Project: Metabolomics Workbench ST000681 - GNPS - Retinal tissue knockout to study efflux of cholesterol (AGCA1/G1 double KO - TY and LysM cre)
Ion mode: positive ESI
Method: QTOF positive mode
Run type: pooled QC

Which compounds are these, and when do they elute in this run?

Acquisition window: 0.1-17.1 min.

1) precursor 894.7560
311.238 ... 25 "C22H31O+"
467.412 ... 26
495.441 ... 82 "C31H59O4+"
523.473 ... 65 "C33H63O4+"
549.488 ... 266 "C35H65O4+"
551.505 ... 71 "C35H67O4+"
579.536 ... 23 "C37H71O4+"
621.488 ... 63 "C41H65O4+"
623.508 ... 55 "C37H69NO6+•"
627.535 ... 32 "C41H71O4+"
768.555 ... 55
768.704 ... 285
877.729 ... 53 "C57H97O6+ (NH3 lost)"
894.757 ... 1000 "C57H100NO6+ (precursor)"
Result: The ion is C57H100NO6+. Estimated probability 0.99. Retention time: 10.05 min.

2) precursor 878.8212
239.236 ... 6
265.251 ... 7
551.503 ... 46 "C35H67O4+"
577.518 ... 513 "C37H69O4+"
579.534 ... 479 "C37H71O4+"
605.549 ... 461 "C39H73O4+"
607.564 ... 8
671.573 ... 11
861.791 ... 16
876.012 ... 14
878.816 ... 1000 "C55H108NO6+ (precursor)"
Result: Level 3: TG 52:1 | C55H104O6 | [M+NH4]+. Retention time: 10.74 min.

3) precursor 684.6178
183.174 ... 10
383.316 ... 130 "C23H43O4+"
411.348 ... 272 "C25H47O4+"
439.379 ... 206 "C27H51O4+"
467.410 ... 340 "C29H55O4+"
495.444 ... 72
523.473 ... 135 "C33H63O4+"
551.504 ... 122 "C35H67O4+"
579.533 ... 10
580.540 ... 6
607.565 ... 8
667.545 ... 7
682.442 ... 6
684.616 ... 1000 "C41H82NO6+ (precursor)"
Result: Level 3: TG 38:0 | C41H78O6 | [M+NH4]+. Sum composition; the individual chains are not resolved. Retention time: 9.11 min.

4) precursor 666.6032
261.126 ... 168
337.275 ... 273
341.308 ... 576 "C24H39N+•"
365.306 ... 310 "C23H41O3+"
369.338 ... 396 "C23H45O3+"
464.243 ... 66
464.309 ... 140
464.338 ... 100
464.375 ... 454
464.411 ... 66 "C29H54NO3+"
551.497 ... 382
617.597 ... 69
631.568 ... 1000 "C41H75O4+ (H2O + NH3 lost)"
649.577 ... 69 "C41H77O5+ (NH3 lost)"
Result: The ion is C41H80NO5+. Estimated probability 0.99. Retention time: 8.55 min.

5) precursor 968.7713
293.227 ... 16
311.237 ... 27 "C22H31O+"
313.273 ... 25 "C19H37O3+"
367.271 ... 7
621.487 ... 12
623.503 ... 437 "C41H67O4+"
625.518 ... 11
695.503 ... 79 "C47H67O4+"
885.678 ... 125 "C57H91NO6+•"
886.672 ... 10
921.751 ... 117 "C62H99NO4+•"
951.747 ... 61 "C63H99O6+ (NH3 lost)"
965.675 ... 15
968.771 ... 1000 "C63H102NO6+ (precursor)"
Result: The ion is C63H102NO6+. Estimated probability 0.99. Retention time: 9.92 min.

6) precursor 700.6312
115.020 ... 24
143.015 ... 459 "C6H7O2S+"
161.027 ... 60 "C6H9O3S+"
313.312 ... 19
413.306 ... 456
430.306 ... 22
431.333 ... 24
537.505 ... 21
580.512 ... 33
580.542 ... 210
602.519 ... 327 "C35H72NO4S+ (C7H14 lost)"
683.595 ... 1000 "C42H83O4S+ (NH3 lost)"
698.258 ... 22
700.625 ... 713 "C42H86NO4S+ (precursor)"
Result: The ion is C42H86NO4S+. Estimated probability 0.92. Retention time: 9.95 min.

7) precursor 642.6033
341.305 ... 179 "C21H41O3+"
391.284 ... 12
413.265 ... 119
478.388 ... 68
492.406 ... 22
607.566 ... 1000 "C39H75O4+ (H2O + NH3 lost)"
625.578 ... 15
642.602 ... 113 "C39H80NO5+ (precursor)"
Result: C39H80NO5+; most likely C39H76O5 as [M+NH4]+. No structure assigned. Class: Glycerolipids. Estimated probability 1.00. Retention time: 8.84 min.

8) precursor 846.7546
261.220 ... 10
313.272 ... 8
523.472 ... 25 "C33H63O4+"
547.472 ... 72 "C35H63O4+"
549.483 ... 133
551.503 ... 90 "C35H67O4+"
573.486 ... 246 "C37H65O4+"
575.502 ... 191 "C37H67O4+"
577.512 ... 12
601.518 ... 43 "C39H69O4+"
603.538 ... 9
811.716 ... 14 "C53H95O5+ (H2O + NH3 lost)"
829.729 ... 47 "C53H97O6+ (NH3 lost)"
846.755 ... 1000 "C53H100NO6+ (precursor)"
Result: triacylglycerol; TG 50:3; C53H96O6; [M+NH4]+. Retention time: 10.16 min.

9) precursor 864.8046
301.141 ... 316
383.331 ... 315 "C27H43O+"
551.502 ... 29 "C35H67O4+"
563.505 ... 62 "C36H67O4+"
565.523 ... 92
577.519 ... 98 "C37H69O4+"
579.535 ... 51 "C37H71O4+"
591.535 ... 134 "C38H71O4+"
593.551 ... 37 "C38H73O4+"
605.555 ... 27
806.567 ... 26
829.855 ... 25
847.845 ... 29
864.799 ... 1000 "C54H106NO6+ (precursor)"
Result: triacylglycerol; TG 51:1; C54H102O6; [M+NH4]+. Retention time: 10.70 min.

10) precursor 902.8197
289.252 ... 14 "C20H33O+"
551.502 ... 48 "C35H67O4+"
565.518 ... 22 "C36H69O4+"
577.519 ... 17 "C37H69O4+"
579.534 ... 147 "C37H71O4+"
601.519 ... 160 "C39H69O4+"
603.534 ... 165 "C39H71O4+"
605.545 ... 48
629.552 ... 121 "C41H73O4+"
838.625 ... 11
838.788 ... 111 "C52H104NO6+ (C5H4 lost)"
867.781 ... 14 "C57H103O5+ (H2O + NH3 lost)"
885.790 ... 48 "C57H105O6+ (NH3 lost)"
902.818 ... 1000 "C57H108NO6+ (precursor)"
Result: The ion is C57H108NO6+. Class: Glycerolipids. Estimated probability 0.99. Retention time: 10.64 min.

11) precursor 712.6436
183.173 ... 14
239.237 ... 8
279.160 ... 8
380.223 ... 15
380.280 ... 144 "C22H38NO4+"
411.348 ... 134 "C25H47O4+"
439.378 ... 368 "C27H51O4+"
467.411 ... 237 "C29H55O4+"
495.441 ... 362 "C31H59O4+"
523.471 ... 87 "C33H63O4+"
551.507 ... 104
579.534 ... 52 "C37H71O4+"
695.666 ... 8
712.647 ... 1000 "C43H86NO6+ (precursor)"
Result: The ion is C43H86NO6+. Estimated probability 1.00. Retention time: 9.44 min.

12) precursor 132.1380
58.068 ... 141
62.937 ... 21
72.084 ... 34
73.044 ... 17
74.061 ... 31 "C3H8NO+ (C4H10 lost)"
86.097 ... 521 "C5H12N+ (C2H6O lost)"
90.090 ... 21 "C4H12NO+ (C3H6 lost)"
100.113 ... 16
114.129 ... 47
115.086 ... 14
115.135 ... 38
132.138 ... 1000 "C7H18NO+ (precursor)"
Result: C7H18NO+; most likely C7H17NO as [M+H]+. No structure assigned. Estimated probability 0.92. Retention time: 8.86 min.

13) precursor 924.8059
293.227 ... 14
311.238 ... 28 "C22H31O+"
313.275 ... 9
341.305 ... 12
579.536 ... 426 "C37H71O4+"
623.505 ... 111 "C41H67O4+"
651.537 ... 95 "C43H71O4+"
907.778 ... 65 "C59H103O6+ (NH3 lost)"
921.855 ... 11
924.803 ... 1000 "C59H106NO6+ (precursor)"
Result: Level 3: TG 56:6 | C59H102O6 | [M+NH4]+. Sum composition; the individual chains are not resolved. Retention time: 10.49 min.

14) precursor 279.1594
57.072 ... 23
65.040 ... 16
93.034 ... 10
121.029 ... 124 "C7H5O2+"
149.023 ... 1000 "C8H5O3+"
149.822 ... 42
205.085 ... 175 "C12H13O3+ (C4H10O lost)"
279.159 ... 136 "C16H23O4+ (precursor)"
Result: C16H23O4+; most likely C16H22O4 as [M+H]+. No structure assigned. Class: Benzene and substituted derivatives. Estimated probability 0.96. Retention time: 8.82 min.
Ranked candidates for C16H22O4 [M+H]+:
- Octyl hydrogen phthalate, CCCCCCCCOC(=O)c1ccccc1C(=O)O: 0.49
- Dibutyl phthalate, CCCCOC(=O)c1ccccc1C(=O)OCCCC: 0.13
- Diisobutyl phthalate, CC(C)COC(=O)c1ccccc1C(=O)OCC(C)C: 0.03
- other: 0.35

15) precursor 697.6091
59.063 ... 43
253.255 ... 17
264.267 ... 39
383.317 ... 54 "C23H43O4+"
411.343 ... 38
439.379 ... 111 "C27H51O4+"
495.438 ... 45 "C31H59O4+"
579.533 ... 1000 "C37H71O4+"
618.616 ... 123
636.615 ... 30
656.581 ... 187 "C39H78NO6+ (C2H3N lost)"
694.538 ... 190
694.681 ... 99
697.608 ... 148 "C41H81N2O6+ (precursor)"
Result: The ion is C41H81N2O6+. This ion alone may not settle the call. Estimated probability 0.94. Retention time: 8.66 min.

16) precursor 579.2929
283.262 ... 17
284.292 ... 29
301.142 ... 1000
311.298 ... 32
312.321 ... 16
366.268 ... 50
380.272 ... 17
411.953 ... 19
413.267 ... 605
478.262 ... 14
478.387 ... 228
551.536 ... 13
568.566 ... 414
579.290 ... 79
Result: The ion is C32H44NaO8+. Estimated probability 0.95. Retention time: 8.58 min.

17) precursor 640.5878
252.268 ... 63 "C17H34N+"
264.268 ... 618 "C18H34N+"
282.279 ... 95 "C18H36NO+"
313.271 ... 20
339.289 ... 504 "C21H39O3+"
341.303 ... 517 "C21H41O3+"
367.321 ... 18
586.592 ... 53
604.602 ... 583
605.548 ... 1000 "C39H73O4+ (H2O + NH3 lost)"
612.608 ... 63
623.562 ... 70 "C39H75O5+ (NH3 lost)"
630.618 ... 913
640.586 ... 514 "C39H78NO5+ (precursor)"
Result: The ion is C39H78NO5+. Class: Glycerolipids. Estimated probability 1.00. Retention time: 8.44 min.

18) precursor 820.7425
495.440 ... 20 "C31H59O4+"
509.457 ... 164 "C32H61O4+"
521.457 ... 89 "C33H61O4+"
523.473 ... 240 "C33H63O4+"
537.489 ... 144 "C34H65O4+"
547.471 ... 210 "C35H63O4+"
549.486 ... 326 "C35H65O4+"
551.504 ... 52 "C35H67O4+"
575.504 ... 109 "C37H67O4+"
577.521 ... 51 "C37H69O4+"
762.601 ... 17
782.569 ... 181
782.725 ... 466 "C48H96NO6+ (C3H2 lost)"
820.741 ... 1000 "C51H98NO6+ (precursor)"
Result: The ion is C51H98NO6+. Estimated probability 0.99. Retention time: 10.12 min.

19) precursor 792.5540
184.072 ... 17
395.263 ... 99
412.292 ... 156
493.430 ... 63
519.444 ... 39
521.456 ... 156 "C33H61O4+"
535.472 ... 22
547.473 ... 70 "C35H63O4+"
549.491 ... 52
603.537 ... 22
651.533 ... 832 "C43H71O4+"
734.573 ... 66
775.774 ... 17
792.550 ... 1000 "C45H79NO8P+ (precursor)"
Result: [M+H]+ of PE 40:6, C45H78NO8P (rule-based lipid annotation). Only the total of carbons and double bonds is known. Retention time: 9.76 min.
